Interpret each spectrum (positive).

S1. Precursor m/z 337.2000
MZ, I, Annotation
95.0486, 83, C6H7O+
107.0846, 114, C8H11+
115.0747, 118, C6H11O2+
119.0843, 84, 
121.0640, 124, C8H9O+
121.1003, 90, C9H13+
127.0753, 280, C7H11O2+
131.0847, 95, C10H11+
133.0999, 82, 
147.0798, 172, C10H11O+ loss of C9H18O4
149.0958, 1000, C10H13O+ loss of C9H16O4
155.0688, 109, 
157.0999, 121, 
171.1164, 83, C13H15+ loss of C6H14O5
177.0907, 166, C11H13O2+ loss of C8H16O3
227.1434, 133, C16H19O+ loss of C3H10O4
231.1360, 95, 
245.1518, 147, 
Ion formula C19H29O5+; adduct and structure open. RT = 16.0 min

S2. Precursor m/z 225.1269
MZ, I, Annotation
169.1010, 104, C13H13+ loss of C3H4O
183.1165, 31, C14H15+ loss of C2H2O
192.0930, 368, C15H12+•
195.1165, 165, C15H15+ loss of CH2O
197.0961, 21, 
197.1322, 128, C15H17+ loss of CO
205.0648, 34, 
207.1165, 679, C16H15+ loss of H2O
210.1035, 169, C15H14O+•
219.0802, 37, 
225.1270, 1000, C16H17O+ precursor
Ion formula C16H17O+; adduct and structure open. RT = 16.0 min

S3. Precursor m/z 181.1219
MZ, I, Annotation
57.0696, 21, C4H9+ loss of C7H8O2
93.0695, 8, C7H9+ loss of C4H8O2
97.0645, 16, C6H9O+ loss of C5H8O
107.0853, 15, C8H11+ loss of C3H6O2
111.0802, 10, C7H11O+ loss of C4H6O
121.1010, 11, C9H13+ loss of C2H4O2
125.0594, 70, C7H9O2+ loss of C4H8
135.0804, 8, C9H11O+ loss of C2H6O
135.1167, 15, C10H15+ loss of CH2O2
139.0751, 7, C8H11O2+ loss of C3H6
153.0703, 6, 
153.0907, 37, C9H13O2+ loss of C2H4
153.1270, 14, C10H17O+ loss of CO
163.1118, 11, C11H15O+ loss of H2O
165.0695, 7, 
165.0906, 15, C10H13O2+ loss of CH4
166.0775, 19, 
181.1219, 1000, C11H17O2+ precursor
Ion formula C11H17O2+; adduct and structure open. RT = 16.1 min

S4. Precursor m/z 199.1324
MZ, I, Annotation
125.0595, 118, C7H9O2+ loss of C4H10O
153.1272, 36, 
179.0490, 35, 
181.1221, 1000, C11H17O2+ loss of H2O
187.0540, 99, 
193.0646, 126, 
199.1324, 94, C11H19O3+ precursor
Likely formula C11H18O3 ([M+H]+, ion C11H19O3+). RT = 16.1 min.
Possible structures for C11H18O3 [M+H]+ (probability): 8% CCC(C)C1=C(O)C(=O)C(C)C(C)O1 (in silico) | 4% 5-butan-2-yl-4-hydroxy-2,2-dimethyl-3H-pyran-6-one, CCC(C)C1=C(O)CC(C)(C)OC1=O | 88% other

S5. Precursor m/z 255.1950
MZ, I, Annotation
57.0696, 31, 
125.0594, 87, C7H9O2+ loss of C8H18O
143.0699, 82, C7H11O3+ loss of C8H16
153.1274, 45, C10H17O+ loss of C5H10O2
181.1221, 1000, C11H17O2+ loss of C4H10O
199.1326, 545, C11H19O3+ loss of C4H8
208.9912, 44, 
209.1897, 80, C14H25O+ loss of CH2O2
Ion formula C15H27O3+; adduct and structure open. RT = 16.1 min

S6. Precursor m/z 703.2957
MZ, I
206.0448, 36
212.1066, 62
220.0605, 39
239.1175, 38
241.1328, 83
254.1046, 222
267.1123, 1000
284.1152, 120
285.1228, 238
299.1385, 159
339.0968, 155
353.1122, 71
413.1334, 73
Unassigned. RT = 16.2 min

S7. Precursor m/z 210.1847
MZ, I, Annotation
83.0852, 125, C6H11+ loss of C7H13NO
128.1067, 693, C7H14NO+ loss of C6H10
210.1849, 1000, C13H24NO+ precursor
Ion formula C13H24NO+; adduct and structure open. RT = 16.2 min.
Possible structures for C13H23NO [M+H]+ (probability): 22% N,N-dicyclohexylformamide, O=CN(C1CCCCC1)C1CCCCC1 | 5% N-cyclohexylcyclohexanecarboxamide, O=C(NC1CCCCC1)C1CCCCC1 | 73% other

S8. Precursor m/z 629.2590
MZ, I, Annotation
257.1284, 129, C15H17N2O2+
439.2126, 247, C27H27N4O2+ loss of C7H10O6
469.1864, 101, C27H25N4O4+ loss of C7H12O4
483.2023, 374, C28H27N4O4+ loss of C6H10O4
484.2074, 256, C25H30N3O7+ loss of C9H7NO
497.2174, 109, C29H29N4O4+ loss of C5H8O4
511.2333, 128, 
512.2404, 325, 
555.2235, 150, C31H31N4O6+ loss of C3H6O2
556.2307, 885, 
557.2339, 294, 
569.2383, 237, C32H33N4O6+ loss of C2H4O2
570.2426, 101, 
583.2545, 340, C33H35N4O6+ loss of CH2O2
584.2578, 160, 
585.2700, 1000, C33H37N4O6+ loss of CO2
586.2729, 347, 
629.2586, 293, C34H37N4O8+ precursor
Likely formula C34H36N4O8 ([M+H]+, ion C34H37N4O8+). Likely class: Tetrapyrroles and derivatives. RT = 16.3 min

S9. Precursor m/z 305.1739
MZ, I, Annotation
55.0539, 33, 
69.0694, 49, C5H9+
83.0852, 120, C6H11+
97.1008, 500, C7H13+
105.0330, 58, C7H5O+
159.0800, 40, 
173.0956, 44, C12H13O+ loss of C6H12O3
179.0699, 56, C10H11O3+ loss of C8H14O
187.1111, 68, C13H15O+ loss of C5H10O3
189.1263, 38, 
193.0492, 1000, C10H9O4+ loss of C8H16
193.0831, 56, 
227.1423, 49, C16H19O+ loss of C2H6O3
231.1368, 41, C15H19O2+ loss of C3H6O2
245.1524, 61, C16H21O2+ loss of C2H4O2
287.1635, 81, C18H23O3+ loss of H2O
305.1783, 47, 
Ion formula C18H25O4+; adduct and structure open. RT = 16.4 min

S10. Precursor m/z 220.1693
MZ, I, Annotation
94.0648, 114, C6H8N+ loss of C8H14O
136.0754, 1000, C8H10NO+ loss of C6H12
220.1689, 88, C14H22NO+ precursor
Likely formula C14H21NO ([M+H]+, ion C14H22NO+). RT = 16.4 min

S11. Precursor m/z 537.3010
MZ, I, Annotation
239.0882, 35, 
303.1560, 34, 
303.1918, 164, C17H28NaO3+
309.1302, 105, C14H22NaO6+
321.1660, 37, 
321.2020, 197, 
385.2701, 98, C23H38NaO3+ loss of C4H8O6
393.1874, 201, C19H30NaO7+ loss of C8H16O2
411.1980, 63, C19H32NaO8+ loss of C8H14O
429.2599, 308, C24H38NaO5+ loss of C3H8O4
430.2645, 38, 
433.2194, 44, C22H34NaO7+ loss of C5H12O2
447.2705, 95, C24H40NaO6+ loss of C3H6O3
501.2807, 33, 
519.2913, 1000, C27H44NaO8+ loss of H2O
520.2944, 130, 
537.3021, 279, C27H46NaO9+ precursor
Likely formula C27H46O9 ([M+Na]+, ion C27H46NaO9+). RT = 16.4 min

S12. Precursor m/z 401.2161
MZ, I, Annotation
83.0488, 45, C5H7O+
101.0593, 190, C5H9O2+
111.0437, 225, C6H7O2+
129.0543, 565, C6H9O3+
137.0956, 31, 
147.0649, 275, C6H11O4+
165.0906, 36, 
183.1011, 127, C10H15O3+
201.1117, 1000, C10H17O4+
255.1576, 43, 
273.1693, 63, C14H25O5+ loss of C6H8O3
401.2159, 62, C20H33O8+ precursor
Ion formula C20H33O8+; adduct and structure open. Likely class: Carboxylic acids and derivatives. RT = 16.6 min

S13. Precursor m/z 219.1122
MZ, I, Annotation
116.0491, 68, C8H6N+ loss of C4H9NO2
130.0649, 92, C9H8N+ loss of C3H7NO2
131.0728, 136, C9H9N+•
136.0755, 73, C8H10NO+ loss of C4H5NO
143.0603, 110, C9H7N2+ loss of C3H8O2
144.0680, 205, C9H8N2+•
146.0963, 82, C10H12N+ loss of C2H3NO2
157.0883, 134, C11H11N+•
158.0963, 615, C11H12N+ loss of CH3NO2
161.0710, 67, C9H9N2O+ loss of C3H6O
171.1040, 532, 
172.1119, 408, 
173.1196, 157, 
187.0864, 625, C11H11N2O+ loss of CH4O
202.1099, 273, C12H14N2O+•
204.0895, 133, C11H12N2O2+•
205.1097, 68, 
219.1136, 1000, C12H15N2O2+ precursor
Likely formula C12H14N2O2 ([M+H]+, ion C12H15N2O2+). RT = 16.9 min

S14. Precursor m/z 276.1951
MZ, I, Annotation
57.0689, 42, C4H9+
161.0958, 241, C11H13O+ loss of C6H13NO
177.1273, 80, C12H17O+ loss of C5H9NO
203.1062, 54, C13H15O2+ loss of C4H11N
217.1579, 154, C15H21O+ loss of C2H5NO
231.1735, 68, C16H23O+ loss of CH3NO
233.1902, 144, C16H25O+ loss of HNCO
234.1847, 1000, C15H24NO+ loss of C2H2O
259.1688, 48, C17H23O2+ loss of NH3
261.1262, 32, 
276.1979, 104, C17H26NO2+ precursor
Ion formula C17H26NO2+; adduct and structure open. RT = 16.9 min.
Possible structures for C17H25NO2 [M+H]+ (probability): 10% CC(C)(C)c1cc(C2CC(=O)N2)cc(C(C)(C)C)c1O (in silico) | 3% 3-(3,5-ditert-butyl-2-hydroxyphenyl)prop-2-enamide, CC(C)(C)c1cc(C=CC(N)=O)c(O)c(C(C)(C)C)c1 | 87% other

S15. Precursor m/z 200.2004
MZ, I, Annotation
71.0483, 5, 
88.0753, 12, C4H10NO+ loss of C8H16
130.1587, 143, C8H20N+ loss of C4H6O
144.1380, 84, C8H18NO+ loss of C4H8
188.0574, 6, 
194.0680, 8, 
200.2004, 1000, C12H26NO+ precursor
Likely formula C12H25NO ([M+H]+, ion C12H26NO+). RT = 16.9 min.
Possible structures for C12H25NO [M+H]+ (probability): 28% N,N-dibutylbutanamide, CCCCN(CCCC)C(=O)CCC | 14% N,N-dibutyl-2-methylpropanamide, CCCCN(CCCC)C(=O)C(C)C | 58% other

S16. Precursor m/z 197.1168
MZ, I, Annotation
57.0696, 64, C4H9+ loss of C7H8O3
81.0332, 38, 
95.0488, 87, C6H7O+ loss of C5H10O2
97.0281, 276, C5H5O2+ loss of C6H12O
99.0437, 134, C5H7O2+ loss of C6H10O
113.0594, 49, C6H9O2+ loss of C5H8O
123.0438, 272, C7H7O2+ loss of C4H10O
137.0959, 84, C9H13O+ loss of C2H4O2
141.0544, 1000, C7H9O3+ loss of C4H8
151.1116, 184, C10H15O+ loss of CH2O2
179.1064, 751, C11H15O2+ loss of H2O
197.1170, 482, C11H17O3+ precursor
Ion formula C11H17O3+; adduct and structure open. RT = 17.0 min

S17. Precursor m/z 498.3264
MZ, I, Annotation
73.0645, 973, C4H9O+
85.0640, 34, 
87.0438, 138, C4H7O2+
145.0858, 1000, C7H13O3+
Likely formula C23H44O10 ([M+NH4]+, ion C23H48NO10+). RT = 17.0 min

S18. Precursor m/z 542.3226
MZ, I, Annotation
86.0961, 110, C5H12N+
104.1066, 396, C5H14NO+
124.9995, 62, C2H6O4P+
184.0730, 1000, C5H15NO4P+
262.1797, 65, C16H24NO2+
LPC 20:5, C28H48NO7P, [M+H]+; lysophosphatidylcholine by its class-specific fragments. Double-bond position and branching are not determined. RT = 17.2 min

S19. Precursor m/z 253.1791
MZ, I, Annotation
97.0279, 42, C5H5O2+ loss of C10H20O
123.0436, 64, C7H7O2+ loss of C8H18O
141.0543, 585, C7H9O3+ loss of C8H16
154.0861, 50, 
175.0498, 312, 
179.1062, 197, C11H15O2+ loss of C4H10O
183.1163, 43, C14H15+ loss of CH10O3
197.1169, 1000, C11H17O3+ loss of C4H8
207.1161, 40, 
208.0964, 141, 
209.1319, 50, 
211.1108, 62, 
211.1473, 84, 
225.1019, 39, 
225.1270, 58, 
235.0872, 78, 
235.1481, 47, 
238.0979, 63, 
Likely formula C15H24O3 ([M+H]+, ion C15H25O3+). RT = 17.2 min

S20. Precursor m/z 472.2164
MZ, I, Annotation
57.9647, 35, 
73.0645, 1000, C4H9O+
87.0436, 206, C4H7O2+
117.0542, 41, C5H9O3+
135.1169, 36, 
145.0856, 447, C7H13O3+
149.0226, 255, C8H5O3+
163.0387, 584, C9H7O3+
189.0547, 90, C11H9O3+
207.0641, 225, C11H11O4+
221.0807, 599, C12H13O4+
277.8264, 35, 
283.8497, 41, 
288.1631, 36, 
311.1100, 97, 
343.9205, 35, 
351.1430, 548, C18H23O7+ loss of C4H11NO3
381.9888, 49, 
Likely formula C22H30O10 ([M+NH4]+, ion C22H34NO10+). RT = 17.4 min

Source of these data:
Source given for the study: environmental samples
Acquired on: Q Exactive
Preparation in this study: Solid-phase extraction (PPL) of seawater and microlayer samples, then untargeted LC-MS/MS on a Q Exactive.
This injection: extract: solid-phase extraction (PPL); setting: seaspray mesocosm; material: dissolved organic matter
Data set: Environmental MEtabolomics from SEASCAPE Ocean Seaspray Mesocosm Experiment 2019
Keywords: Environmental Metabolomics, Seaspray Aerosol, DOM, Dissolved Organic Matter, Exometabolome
